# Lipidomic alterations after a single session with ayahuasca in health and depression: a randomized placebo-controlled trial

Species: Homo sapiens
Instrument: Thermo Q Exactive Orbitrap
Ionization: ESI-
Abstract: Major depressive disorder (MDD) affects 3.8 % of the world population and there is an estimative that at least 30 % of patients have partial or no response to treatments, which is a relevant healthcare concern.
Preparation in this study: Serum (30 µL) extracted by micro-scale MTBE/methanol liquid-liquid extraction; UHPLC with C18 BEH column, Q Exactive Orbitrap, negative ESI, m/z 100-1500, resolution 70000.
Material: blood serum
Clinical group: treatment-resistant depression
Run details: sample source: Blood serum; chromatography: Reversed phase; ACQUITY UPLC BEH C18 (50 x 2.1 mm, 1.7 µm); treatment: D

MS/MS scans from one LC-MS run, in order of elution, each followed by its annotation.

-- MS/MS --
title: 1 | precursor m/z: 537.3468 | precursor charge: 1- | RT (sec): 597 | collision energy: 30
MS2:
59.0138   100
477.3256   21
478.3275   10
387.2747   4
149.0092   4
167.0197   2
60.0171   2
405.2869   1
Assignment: Formula only (level 4): ion C27H53O8S-; adduct uncertain.

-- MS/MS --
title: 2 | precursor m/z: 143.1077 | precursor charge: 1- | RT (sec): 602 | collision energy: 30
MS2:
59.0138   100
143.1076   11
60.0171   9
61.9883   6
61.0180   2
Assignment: Likely formula C8H16O2 ([M-H]-, ion C8H15O2-). (p = 0.93).
Possible structures for C8H16O2 [M-H]- (probability): Hexyl acetate, CCCCCCOC(C)=O, p=26%; none of these, p=74%

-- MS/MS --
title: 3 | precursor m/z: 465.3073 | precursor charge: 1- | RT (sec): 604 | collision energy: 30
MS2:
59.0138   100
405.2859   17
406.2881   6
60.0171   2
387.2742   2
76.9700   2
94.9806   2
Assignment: Formula only (level 4): ion C23H45O9-; adduct uncertain.
